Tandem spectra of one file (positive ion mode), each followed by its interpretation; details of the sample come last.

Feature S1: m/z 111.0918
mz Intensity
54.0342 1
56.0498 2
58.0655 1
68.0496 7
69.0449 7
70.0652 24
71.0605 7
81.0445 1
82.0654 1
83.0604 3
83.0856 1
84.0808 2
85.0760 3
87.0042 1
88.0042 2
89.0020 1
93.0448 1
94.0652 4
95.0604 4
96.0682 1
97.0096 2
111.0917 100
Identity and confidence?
The ion is C6H11N2+. Elutes at 10.7 min.
Peak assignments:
  56.0498 C3H6N+ (loss of C3H5N)
  58.0655 C3H8N+ (loss of C3H3N)
  68.0496 C4H6N+ (loss of C2H5N)
  69.0449 C3H5N2+ (loss of C3H6)
  70.0652 C4H8N+ (loss of C2H3N)
  71.0605 C3H7N2+ (loss of C3H4)
  83.0604 C4H7N2+ (loss of C2H4)
  84.0808 C5H10N+ (loss of HCN)
  85.0760 C4H9N2+ (loss of C2H2)
  94.0652 C6H8N+ (loss of NH3)
  95.0604 C5H7N2+ (loss of CH4)
  111.0917 C6H11N2+ (precursor)

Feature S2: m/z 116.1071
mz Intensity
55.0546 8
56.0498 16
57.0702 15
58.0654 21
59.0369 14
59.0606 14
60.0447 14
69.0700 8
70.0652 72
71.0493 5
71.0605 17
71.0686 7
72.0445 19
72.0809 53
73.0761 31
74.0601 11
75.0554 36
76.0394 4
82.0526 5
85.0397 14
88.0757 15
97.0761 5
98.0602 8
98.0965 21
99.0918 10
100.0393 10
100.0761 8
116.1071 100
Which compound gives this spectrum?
The ion is C6H14NO+. Elutes at 10.7 min.
Peak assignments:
  55.0546 C4H7+ (loss of C2H7NO)
  56.0498 C3H6N+ (loss of C3H8O)
  57.0702 C4H9+ (loss of C2H5NO)
  58.0654 C3H8N+ (loss of C3H6O)
  60.0447 C2H6NO+ (loss of C4H8)
  69.0700 C5H9+ (loss of CH5NO)
  70.0652 C4H8N+ (loss of C2H6O)
  71.0493 C4H7O+ (loss of C2H7N)
  72.0445 C3H6NO+ (loss of C3H8)
  72.0809 C4H10N+ (loss of C2H4O)
  74.0601 C3H8NO+ (loss of C3H6)
  88.0757 C4H10NO+ (loss of C2H4)
  98.0965 C6H12N+ (loss of H2O)
  100.0761 C5H10NO+ (loss of CH4)
  116.1071 C6H14NO+ (precursor)

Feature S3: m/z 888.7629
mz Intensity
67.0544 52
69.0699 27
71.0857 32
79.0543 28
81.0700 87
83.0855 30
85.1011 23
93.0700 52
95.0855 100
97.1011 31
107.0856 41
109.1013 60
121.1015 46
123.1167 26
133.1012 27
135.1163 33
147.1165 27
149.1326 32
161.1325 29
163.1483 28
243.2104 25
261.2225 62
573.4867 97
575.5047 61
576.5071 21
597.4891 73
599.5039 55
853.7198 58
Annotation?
The ion is C55H102NO7+. Elutes at 10.7 min.
Peak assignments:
  67.0544 C5H7+
  69.0699 C5H9+
  71.0857 C5H11+
  79.0543 C6H7+
  81.0700 C6H9+
  83.0855 C6H11+
  85.1011 C6H13+
  93.0700 C7H9+
  95.0855 C7H11+
  97.1011 C7H13+
  107.0856 C8H11+
  109.1013 C8H13+
  121.1015 C9H13+
  123.1167 C9H15+
  133.1012 C10H13+
  135.1163 C10H15+
  147.1165 C11H15+
  149.1326 C11H17+
  161.1325 C12H17+
  163.1483 C12H19+
  243.2104 C18H27+
  261.2225 C18H29O+
  573.4867 C37H65O4+
  575.5047 C37H67O4+
  599.5039 C39H67O4+

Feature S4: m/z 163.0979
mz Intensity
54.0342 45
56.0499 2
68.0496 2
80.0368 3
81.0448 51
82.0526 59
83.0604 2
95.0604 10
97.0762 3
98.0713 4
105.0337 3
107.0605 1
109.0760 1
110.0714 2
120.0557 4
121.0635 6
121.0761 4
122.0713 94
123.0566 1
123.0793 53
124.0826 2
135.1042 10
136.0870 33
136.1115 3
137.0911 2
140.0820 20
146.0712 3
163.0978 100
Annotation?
The ion is C8H11N4+. Elutes at 10.9 min.
Peak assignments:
  54.0342 C3H4N+ (loss of C5H7N3)
  81.0448 C4H5N2+ (loss of C4H6N2)
  95.0604 C5H7N2+ (loss of C3H4N2)
  120.0557 C6H6N3+ (loss of C2H5N)
  122.0713 C6H8N3+ (loss of C2H3N)
  123.0793 C6H9N3+•
  136.0870 C7H10N3+ (loss of HCN)
  163.0978 C8H11N4+ (precursor)

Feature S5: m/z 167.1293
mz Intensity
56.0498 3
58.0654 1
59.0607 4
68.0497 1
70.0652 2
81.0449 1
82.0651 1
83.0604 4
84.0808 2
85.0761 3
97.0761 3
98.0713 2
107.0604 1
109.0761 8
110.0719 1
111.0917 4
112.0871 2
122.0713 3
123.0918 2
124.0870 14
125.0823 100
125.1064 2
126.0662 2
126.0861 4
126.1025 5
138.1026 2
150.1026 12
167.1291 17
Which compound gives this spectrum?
The ion is C8H15N4+. Elutes at 10.7 min.
Peak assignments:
  59.0607 C2H7N2+ (loss of C6H8N2)
  109.0761 C6H9N2+ (loss of C2H6N2)
  124.0870 C6H10N3+ (loss of C2H5N)
  125.0823 C5H9N4+ (loss of C3H6)
  126.1025 C6H12N3+ (loss of C2H3N)
  150.1026 C8H12N3+ (loss of NH3)
  167.1291 C8H15N4+ (precursor)

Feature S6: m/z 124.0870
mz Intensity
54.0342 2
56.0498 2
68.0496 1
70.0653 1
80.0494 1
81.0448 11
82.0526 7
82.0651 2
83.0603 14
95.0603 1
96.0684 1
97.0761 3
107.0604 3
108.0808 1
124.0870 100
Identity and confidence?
The ion is C6H10N3+. Elutes at 10.8 min.
Peak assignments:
  54.0342 C3H4N+ (loss of C3H6N2)
  56.0498 C3H6N+ (loss of C3H4N2)
  68.0496 C4H6N+ (loss of C2H4N2)
  70.0653 C4H8N+ (loss of C2H2N2)
  80.0494 C5H6N+ (loss of CH4N2)
  81.0448 C4H5N2+ (loss of C2H5N)
  82.0651 C5H8N+ (loss of CH2N2)
  83.0603 C4H7N2+ (loss of C2H3N)
  95.0603 C5H7N2+ (loss of CH3N)
  97.0761 C5H9N2+ (loss of HCN)
  107.0604 C6H7N2+ (loss of NH3)
  124.0870 C6H10N3+ (precursor)

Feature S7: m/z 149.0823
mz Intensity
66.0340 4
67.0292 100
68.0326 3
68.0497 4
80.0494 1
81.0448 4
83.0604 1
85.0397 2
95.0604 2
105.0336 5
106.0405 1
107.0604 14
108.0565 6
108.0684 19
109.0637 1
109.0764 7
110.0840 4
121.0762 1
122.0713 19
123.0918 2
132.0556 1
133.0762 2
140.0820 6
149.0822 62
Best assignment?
The ion is C7H9N4+. Elutes at 10.8 min.
Peak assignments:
  67.0292 C3H3N2+ (loss of C4H6N2)
  68.0497 C4H6N+ (loss of C3H3N3)
  107.0604 C6H7N2+ (loss of CH2N2)
  108.0565 C5H6N3+ (loss of C2H3N)
  108.0684 C6H8N2+•
  109.0764 C6H9N2+ (loss of CN2)
  122.0713 C6H8N3+ (loss of HCN)
  149.0822 C7H9N4+ (precursor)

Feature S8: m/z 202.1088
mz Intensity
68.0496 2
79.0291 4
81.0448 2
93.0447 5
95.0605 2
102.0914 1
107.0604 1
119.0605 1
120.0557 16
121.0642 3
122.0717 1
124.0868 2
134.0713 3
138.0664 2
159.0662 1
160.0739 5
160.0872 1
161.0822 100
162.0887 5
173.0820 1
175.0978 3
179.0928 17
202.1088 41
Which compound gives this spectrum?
The ion is C10H12N5+. Elutes at 10.6 min.
Peak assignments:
  79.0291 C4H3N2+ (loss of C6H9N3)
  93.0447 C5H5N2+ (loss of C5H7N3)
  120.0557 C6H6N3+ (loss of C4H6N2)
  161.0822 C8H9N4+ (loss of C2H3N)
  202.1088 C10H12N5+ (precursor)

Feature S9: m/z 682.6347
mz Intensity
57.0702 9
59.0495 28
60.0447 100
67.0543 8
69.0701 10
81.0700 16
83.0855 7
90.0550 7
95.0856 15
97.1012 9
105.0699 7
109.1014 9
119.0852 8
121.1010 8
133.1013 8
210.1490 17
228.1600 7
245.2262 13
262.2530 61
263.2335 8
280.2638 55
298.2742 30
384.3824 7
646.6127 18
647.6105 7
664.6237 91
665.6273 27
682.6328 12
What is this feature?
Ion C42H84NO5+, likely [M+H]+ of C42H83NO5; structure open. Elutes at 10.6 min.
Peak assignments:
  57.0702 C4H9+
  59.0495 C3H7O+
  60.0447 C2H6NO+
  67.0543 C5H7+
  69.0701 C5H9+
  81.0700 C6H9+
  83.0855 C6H11+
  90.0550 C3H8NO2+
  95.0856 C7H11+
  97.1012 C7H13+
  105.0699 C8H9+
  109.1014 C8H13+
  119.0852 C9H11+
  121.1010 C9H13+
  133.1013 C10H13+
  210.1490 C12H20NO2+
  228.1600 C12H22NO3+
  245.2262 C18H29+
  262.2530 C18H32N+
  280.2638 C18H34NO+
  298.2742 C18H36NO2+
  384.3824 C24H50NO2+
  646.6127 C42H80NO3+ (loss of 2 H2O)
  664.6237 C42H82NO4+ (loss of H2O)
  682.6328 C42H84NO5+ (precursor)

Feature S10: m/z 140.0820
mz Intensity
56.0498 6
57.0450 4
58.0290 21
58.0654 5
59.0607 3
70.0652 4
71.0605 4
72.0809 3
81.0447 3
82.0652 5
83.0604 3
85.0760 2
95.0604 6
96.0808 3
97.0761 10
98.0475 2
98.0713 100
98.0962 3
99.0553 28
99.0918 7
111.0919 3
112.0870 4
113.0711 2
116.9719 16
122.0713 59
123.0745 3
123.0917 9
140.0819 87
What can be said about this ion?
The ion is C6H10N3O+. Elutes at 10.7 min.
Peak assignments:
  56.0498 C3H6N+ (loss of C3H4N2O)
  58.0290 C2H4NO+ (loss of C4H6N2)
  58.0654 C3H8N+ (loss of C3H2N2O)
  82.0652 C5H8N+ (loss of CH2N2O)
  95.0604 C5H7N2+ (loss of CH3NO)
  97.0761 C5H9N2+ (loss of HNCO)
  98.0713 C4H8N3+ (loss of C2H2O)
  99.0553 C4H7N2O+ (loss of C2H3N)
  122.0713 C6H8N3+ (loss of H2O)
  140.0819 C6H10N3O+ (precursor)

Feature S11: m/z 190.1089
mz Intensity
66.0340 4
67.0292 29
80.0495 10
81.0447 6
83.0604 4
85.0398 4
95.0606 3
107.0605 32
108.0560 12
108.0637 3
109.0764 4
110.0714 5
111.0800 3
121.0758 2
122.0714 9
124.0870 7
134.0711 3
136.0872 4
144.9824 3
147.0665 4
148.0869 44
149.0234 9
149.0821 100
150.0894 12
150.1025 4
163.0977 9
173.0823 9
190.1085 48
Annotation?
The ion is C9H12N5+. Elutes at 10.6 min.
Peak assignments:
  66.0340 C4H4N+ (loss of C5H8N4)
  67.0292 C3H3N2+ (loss of C6H9N3)
  80.0495 C5H6N+ (loss of C4H6N4)
  81.0447 C4H5N2+ (loss of C5H7N3)
  107.0605 C6H7N2+ (loss of C3H5N3)
  108.0560 C5H6N3+ (loss of C4H6N2)
  110.0714 C5H8N3+ (loss of C4H4N2)
  122.0714 C6H8N3+ (loss of C3H4N2)
  124.0870 C6H10N3+ (loss of C3H2N2)
  136.0872 C7H10N3+ (loss of C2H2N2)
  147.0665 C7H7N4+ (loss of C2H5N)
  148.0869 C8H10N3+ (loss of CH2N2)
  149.0821 C7H9N4+ (loss of C2H3N)
  150.0894 C7H10N4+•
  163.0977 C8H11N4+ (loss of HCN)
  173.0823 C9H9N4+ (loss of NH3)
  190.1085 C9H12N5+ (precursor)

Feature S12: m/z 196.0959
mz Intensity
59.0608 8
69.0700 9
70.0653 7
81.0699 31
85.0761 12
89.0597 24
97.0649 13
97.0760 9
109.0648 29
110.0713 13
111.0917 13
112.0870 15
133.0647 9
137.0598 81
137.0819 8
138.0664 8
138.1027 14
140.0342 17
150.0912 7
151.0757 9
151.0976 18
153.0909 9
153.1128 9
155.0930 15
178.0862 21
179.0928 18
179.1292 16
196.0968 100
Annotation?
The ion is C10H14NO3+. Elutes at 10.7 min.
Peak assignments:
  69.0700 C5H9+ (loss of C5H5NO3)
  70.0653 C4H8N+ (loss of C6H6O3)
  81.0699 C6H9+ (loss of C4H5NO3)
  89.0597 C4H9O2+ (loss of C6H5NO)
  97.0649 C6H9O+ (loss of C4H5NO2)
  109.0648 C7H9O+ (loss of C3H5NO2)
  133.0647 C9H9O+ (loss of CH5NO2)
  137.0598 C8H9O2+ (loss of C2H5NO)
  140.0342 C6H6NO3+ (loss of C4H8)
  150.0912 C9H12NO+ (loss of CH2O2)
  151.0757 C9H11O2+ (loss of CH3NO)
  153.0909 C9H13O2+ (loss of HNCO)
  178.0862 C10H12NO2+ (loss of H2O)
  196.0968 C10H14NO3+ (precursor)

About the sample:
Mass spectrometer: Q Exactive
Run type: blank
Method: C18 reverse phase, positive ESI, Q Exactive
Data set: Chemical and Genetic Fungal Diversity
Repository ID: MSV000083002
